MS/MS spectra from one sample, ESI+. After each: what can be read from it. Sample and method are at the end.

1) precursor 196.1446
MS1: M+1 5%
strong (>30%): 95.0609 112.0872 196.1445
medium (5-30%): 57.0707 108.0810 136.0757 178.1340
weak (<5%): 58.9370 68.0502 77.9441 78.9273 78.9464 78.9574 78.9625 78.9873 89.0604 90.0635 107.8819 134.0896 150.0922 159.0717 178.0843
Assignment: Assigned ions: 178.1340 C10H16N3+, 112.0872 C5H10N3+, 108.0810 C7H10N+, 95.0609 C5H7N2+. C10H18N3O+; most likely C10H17N3O as [M+H]+. No structure assigned. Likely class: Fatty Acyls. Elutes at 3.6 min.

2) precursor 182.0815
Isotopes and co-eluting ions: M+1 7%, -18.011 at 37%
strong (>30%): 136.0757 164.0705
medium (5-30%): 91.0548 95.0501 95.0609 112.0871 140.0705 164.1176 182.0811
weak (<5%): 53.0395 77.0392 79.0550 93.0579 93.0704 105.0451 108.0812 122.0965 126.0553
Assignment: Fragment formulas: 164.0705 C9H10NO2+, 140.0705 C7H10NO2+, 136.0757 C8H10NO+, 95.0501 C6H7O+, 91.0548 C7H7+. Ion formula C9H12NO3+; adduct and structure open. Elutes at 3.6 min.

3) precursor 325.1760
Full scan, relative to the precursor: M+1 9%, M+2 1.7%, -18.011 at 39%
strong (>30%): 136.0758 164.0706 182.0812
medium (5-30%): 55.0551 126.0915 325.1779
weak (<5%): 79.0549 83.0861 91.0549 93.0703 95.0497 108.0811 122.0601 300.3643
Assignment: Ion formula probably C16H25N2O5+. This ion alone may not settle the call. Elutes at 3.6 min.

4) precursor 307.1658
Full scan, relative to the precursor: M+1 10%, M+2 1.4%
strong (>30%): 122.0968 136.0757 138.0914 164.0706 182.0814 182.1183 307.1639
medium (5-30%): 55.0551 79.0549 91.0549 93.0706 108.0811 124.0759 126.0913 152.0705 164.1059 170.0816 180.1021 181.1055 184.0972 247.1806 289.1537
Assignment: Fragments: 182.1183 C10H16NO2+, 164.0706 C9H10NO2+. Ion formula probably C16H23N2O4+. Elutes at 3.6 min.

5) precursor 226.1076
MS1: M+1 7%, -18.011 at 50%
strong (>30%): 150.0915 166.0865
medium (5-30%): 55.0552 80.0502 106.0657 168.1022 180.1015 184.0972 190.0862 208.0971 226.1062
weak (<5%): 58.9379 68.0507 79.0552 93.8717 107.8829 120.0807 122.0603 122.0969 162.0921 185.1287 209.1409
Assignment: Peaks explained: 208.0971 C11H14NO3+, 180.1015 C10H14NO2+, 166.0865 C9H12NO2+, 150.0915 C9H12NO+, 106.0657 C7H8N+, 80.0502 C5H6N+. C11H16NO4+; most likely C11H15NO4 as [M+H]+. No structure assigned. Elutes at 3.8 min.
Possible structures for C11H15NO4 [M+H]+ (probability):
  O=C(O)CCCCn1cccc1C(=O)CO (in silico), p=0.12
  other, p=0.88

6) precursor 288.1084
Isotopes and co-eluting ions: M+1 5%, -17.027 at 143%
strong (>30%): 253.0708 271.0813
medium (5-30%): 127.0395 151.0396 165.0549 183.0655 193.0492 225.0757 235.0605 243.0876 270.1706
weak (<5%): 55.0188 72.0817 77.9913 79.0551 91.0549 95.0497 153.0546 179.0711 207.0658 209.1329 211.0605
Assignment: Main product ions: 271.0813 C12H15O7+, 253.0708 C12H13O6+, 243.0876 C11H15O6+, 235.0605 C12H11O5+, 225.0757 C11H13O5+, 165.0549 C9H9O3+. C12H18NO7+; most likely C12H14O7 as [M+NH4]+. No structure assigned. Elutes at 3.9 min.

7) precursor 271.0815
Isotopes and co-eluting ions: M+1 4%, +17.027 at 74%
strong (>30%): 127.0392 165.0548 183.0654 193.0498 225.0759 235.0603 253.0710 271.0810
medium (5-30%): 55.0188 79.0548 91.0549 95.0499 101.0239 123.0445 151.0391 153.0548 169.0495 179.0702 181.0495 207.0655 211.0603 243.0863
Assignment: Ion formula C12H15O7+; adduct and structure open. Elutes at 3.9 min.

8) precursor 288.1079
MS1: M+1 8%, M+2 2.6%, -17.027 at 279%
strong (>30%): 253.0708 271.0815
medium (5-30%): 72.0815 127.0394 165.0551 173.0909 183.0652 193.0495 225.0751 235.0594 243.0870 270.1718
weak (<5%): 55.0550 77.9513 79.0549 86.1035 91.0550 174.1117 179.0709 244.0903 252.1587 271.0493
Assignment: No annotation. Elutes at 4.2 min.

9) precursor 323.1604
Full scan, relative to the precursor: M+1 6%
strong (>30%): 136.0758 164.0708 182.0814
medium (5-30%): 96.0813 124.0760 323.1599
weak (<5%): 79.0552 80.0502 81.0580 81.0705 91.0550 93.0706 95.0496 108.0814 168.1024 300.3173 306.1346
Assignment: Peaks explained: 182.0814 C9H12NO3+, 164.0708 C9H10NO2+, 136.0758 C8H10NO+, 124.0760 C7H10NO+. Ion formula probably C16H23N2O5+. Elutes at 4.2 min.

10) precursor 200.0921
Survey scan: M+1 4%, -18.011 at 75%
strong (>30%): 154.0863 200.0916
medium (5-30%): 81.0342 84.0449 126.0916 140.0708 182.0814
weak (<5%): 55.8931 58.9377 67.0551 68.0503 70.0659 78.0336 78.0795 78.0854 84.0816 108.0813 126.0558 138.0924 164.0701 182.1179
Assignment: Peaks explained: 182.0814 C9H12NO3+, 154.0863 C8H12NO2+, 126.0916 C7H12NO+, 84.0449 C4H6NO+. Ion formula C9H14NO4+; adduct and structure open. Elutes at 4.3 min.

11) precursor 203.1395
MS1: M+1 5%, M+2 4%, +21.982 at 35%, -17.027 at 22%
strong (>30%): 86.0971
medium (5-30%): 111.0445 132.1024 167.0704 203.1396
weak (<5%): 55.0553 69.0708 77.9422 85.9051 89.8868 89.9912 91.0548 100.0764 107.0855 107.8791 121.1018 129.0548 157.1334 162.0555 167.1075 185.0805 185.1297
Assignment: Fragment formulas: 132.1024 C6H14NO2+, 111.0445 C6H7O2+, 86.0971 C5H12N+. C9H19N2O3+; most likely C9H18N2O3 as [M+H]+. No structure assigned. Likely class: Carboxylic acids and derivatives. Elutes at 4.6 min.
Possible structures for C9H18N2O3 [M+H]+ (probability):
  Ala-Ile, CCC(C)C(NC(=O)C(C)N)C(=O)O, p=0.23
  Ala-Leu, CC(C)CC(NC(=O)C(C)N)C(=O)O, p=0.04
  other, p=0.73

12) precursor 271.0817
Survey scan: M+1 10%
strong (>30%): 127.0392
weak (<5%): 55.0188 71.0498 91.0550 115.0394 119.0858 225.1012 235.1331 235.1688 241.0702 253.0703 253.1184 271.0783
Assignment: Fragment formulas: 253.0703 C12H13O6+, 241.0702 C11H13O6+, 127.0392 C6H7O3+, 115.0394 C5H7O3+. Best formula C12H14O7 as [M+H]+; not identified further. Elutes at 4.7 min.

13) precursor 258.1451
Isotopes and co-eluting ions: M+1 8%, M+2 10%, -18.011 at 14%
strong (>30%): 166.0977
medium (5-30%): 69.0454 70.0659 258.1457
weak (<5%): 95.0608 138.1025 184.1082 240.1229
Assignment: Fragment formulas: 166.0977 C8H12N3O+, 138.1025 C7H12N3+, 70.0659 C4H8N+, 69.0454 C3H5N2+. Ion C11H20N3O4+; neutral C11H19N3O4, RDBE 4; structure open. Elutes at 4.8 min.

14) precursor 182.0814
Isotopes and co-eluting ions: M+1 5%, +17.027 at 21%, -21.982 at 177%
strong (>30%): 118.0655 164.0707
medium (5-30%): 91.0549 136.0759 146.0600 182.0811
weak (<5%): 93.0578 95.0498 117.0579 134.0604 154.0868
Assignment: Main product ions: 164.0707 C9H10NO2+, 146.0600 C9H8NO+, 136.0759 C8H10NO+, 118.0655 C8H8N+, 91.0549 C7H7+. C9H12NO3+; most likely C9H11NO3 as [M+H]+. No structure assigned. Elutes at 4.9 min.
Possible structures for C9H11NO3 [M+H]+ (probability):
  Threo-3-Phenylserine, NC(C(=O)O)C(O)c1ccccc1, p=0.13
  other, p=0.87

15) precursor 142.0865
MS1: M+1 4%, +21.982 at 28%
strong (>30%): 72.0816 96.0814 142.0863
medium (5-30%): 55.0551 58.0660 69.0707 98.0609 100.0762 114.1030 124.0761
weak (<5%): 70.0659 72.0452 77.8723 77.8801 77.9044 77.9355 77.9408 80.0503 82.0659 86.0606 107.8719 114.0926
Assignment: Fragments: 98.0609 C5H8NO+, 96.0814 C6H10N+, 72.0816 C4H10N+, 69.0707 C5H9+. Ion formula C7H12NO2+; adduct and structure open. Elutes at 4.9 min.

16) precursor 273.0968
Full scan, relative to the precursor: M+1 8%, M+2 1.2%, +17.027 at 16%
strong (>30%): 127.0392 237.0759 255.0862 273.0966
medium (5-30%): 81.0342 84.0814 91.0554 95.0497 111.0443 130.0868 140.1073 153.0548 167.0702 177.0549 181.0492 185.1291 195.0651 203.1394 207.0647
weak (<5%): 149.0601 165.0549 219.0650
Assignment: Peaks explained: 255.0862 C12H15O6+, 237.0759 C12H13O5+. Formula only (level 4): C12H16O7, [M+H]+. Elutes at 4.9 min.

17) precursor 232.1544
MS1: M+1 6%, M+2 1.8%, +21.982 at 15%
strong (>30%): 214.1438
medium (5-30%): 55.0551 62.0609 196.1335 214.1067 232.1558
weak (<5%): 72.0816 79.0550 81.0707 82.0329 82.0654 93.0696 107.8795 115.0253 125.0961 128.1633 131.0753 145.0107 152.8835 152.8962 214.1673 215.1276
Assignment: Assigned ions: 214.1438 C11H20NO3+, 196.1335 C11H18NO2+, 62.0609 C2H8NO+. Ion formula C11H22NO4+; adduct and structure open. Elutes at 5.0 min.

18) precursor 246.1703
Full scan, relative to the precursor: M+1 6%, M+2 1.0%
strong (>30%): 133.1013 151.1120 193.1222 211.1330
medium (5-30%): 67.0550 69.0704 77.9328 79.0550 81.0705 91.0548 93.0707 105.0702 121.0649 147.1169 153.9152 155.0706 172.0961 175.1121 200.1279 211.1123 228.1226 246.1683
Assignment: Peaks explained: 211.1330 C12H19O3+, 193.1222 C12H17O2+, 133.1013 C10H13+. Ion formula C12H24NO4+; adduct and structure open. Elutes at 5.1 min.

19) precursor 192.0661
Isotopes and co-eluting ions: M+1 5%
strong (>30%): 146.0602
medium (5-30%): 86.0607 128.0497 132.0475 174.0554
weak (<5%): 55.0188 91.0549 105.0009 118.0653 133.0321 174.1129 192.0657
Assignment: Fragments: 174.0554 C10H8NO2+, 146.0602 C9H8NO+, 128.0497 C9H6N+. [M+H]+, C10H9NO3, O=C(O)CC1C(=O)Nc2ccccc21, (2-oxo-2,3-dihydro-1H-indol-3-yl)acetic acid [level 2] Ambiguous: O=C(O)Cc1c(O)[nH]c2ccccc12 fits too. Elutes at 5.2 min.

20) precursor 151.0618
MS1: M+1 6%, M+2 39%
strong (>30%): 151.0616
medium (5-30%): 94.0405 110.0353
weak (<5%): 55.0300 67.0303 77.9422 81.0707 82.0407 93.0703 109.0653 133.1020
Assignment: Main product ions: 110.0353 C4H4N3O+, 94.0405 C4H4N3+, 82.0407 C3H4N3+, 55.0300 C2H3N2+. Ion formula C6H7N4O+; adduct and structure open. Elutes at 5.3 min.

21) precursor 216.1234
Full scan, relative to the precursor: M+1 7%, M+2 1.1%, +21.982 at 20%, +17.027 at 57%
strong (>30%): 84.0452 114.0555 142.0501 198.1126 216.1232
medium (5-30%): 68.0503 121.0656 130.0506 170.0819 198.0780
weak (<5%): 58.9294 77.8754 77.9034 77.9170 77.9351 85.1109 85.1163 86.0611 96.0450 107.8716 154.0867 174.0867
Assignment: Fragment formulas: 198.1126 C10H16NO3+, 142.0501 C6H8NO3+, 84.0452 C4H6NO+. C10H18NO4+; most likely C10H17NO4 as [M+H]+. No structure assigned. Elutes at 5.3 min.
Possible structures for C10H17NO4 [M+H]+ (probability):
  CC(C)(O)CCN1C(=O)CCC1C(=O)O, p=0.24
  1-(5-hydroxypentyl)-5-oxopyrrolidine-2-carboxylic acid, O=C(O)C1CCC(=O)N1CCCCCO, p=0.06
  other, p=0.70

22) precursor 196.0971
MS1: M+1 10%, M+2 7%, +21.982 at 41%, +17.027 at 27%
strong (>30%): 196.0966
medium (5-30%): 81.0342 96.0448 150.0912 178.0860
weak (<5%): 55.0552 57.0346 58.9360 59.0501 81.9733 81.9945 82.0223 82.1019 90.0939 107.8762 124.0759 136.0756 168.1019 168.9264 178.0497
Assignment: Peaks explained: 178.0860 C10H12NO2+, 96.0448 C5H6NO+. Ion formula C10H14NO3+; adduct and structure open. Elutes at 5.3 min.

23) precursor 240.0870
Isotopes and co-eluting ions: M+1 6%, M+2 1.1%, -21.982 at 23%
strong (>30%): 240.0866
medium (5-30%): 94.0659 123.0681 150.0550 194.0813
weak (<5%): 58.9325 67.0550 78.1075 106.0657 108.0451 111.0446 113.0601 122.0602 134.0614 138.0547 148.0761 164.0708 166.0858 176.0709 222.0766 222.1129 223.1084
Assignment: Fragments: 194.0813 C10H12NO3+, 150.0550 C8H8NO2+, 122.0602 C7H8NO+, 94.0659 C6H8N+. C11H14NO5+; most likely C11H13NO5 as [M+H]+. No structure assigned. Elutes at 5.4 min.

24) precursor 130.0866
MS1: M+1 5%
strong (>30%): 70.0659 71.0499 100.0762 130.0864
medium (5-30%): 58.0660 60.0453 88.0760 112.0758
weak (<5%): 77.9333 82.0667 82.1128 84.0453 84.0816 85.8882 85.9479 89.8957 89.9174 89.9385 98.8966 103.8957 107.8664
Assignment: Main product ions: 100.0762 C5H10NO+, 71.0499 C4H7O+, 70.0659 C4H8N+, 58.0660 C3H8N+. Ion formula C6H12NO2+; adduct and structure open. Elutes at 5.4 min.
Possible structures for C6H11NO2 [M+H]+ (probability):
  4-Acetamidobutanal, CC(=O)NCCCC=O, p=0.52
  other, p=0.48

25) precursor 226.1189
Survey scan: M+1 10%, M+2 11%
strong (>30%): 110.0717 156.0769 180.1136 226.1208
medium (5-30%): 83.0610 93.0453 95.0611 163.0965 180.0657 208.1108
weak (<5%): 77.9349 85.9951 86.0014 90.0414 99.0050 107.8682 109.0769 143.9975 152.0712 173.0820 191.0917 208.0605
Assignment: The precursor loses CH2O2 (formic acid (or H2O + CO)) to 180.1136. Characteristic ions: 110.0717 histidine immonium. [M+H]+, C10H15N3O3, CCCC(=O)NC(Cc1c[nH]cn1)C(=O)O, C4:0 N-Acyl Histidine [level 2]. Elutes at 5.5 min.

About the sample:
Species: Homo sapiens
MS platform: Thermo Q Exactive HF hybrid Orbitrap
Material: feces
Clinical group: not peanut allergic (tolerant)
Sample metadata: allergic infant: Tolerant 8 yrs; chromatography: HILIC; SeQuant ZIC-pHILIC (150 x 2.1 mm,5um)
Dataset: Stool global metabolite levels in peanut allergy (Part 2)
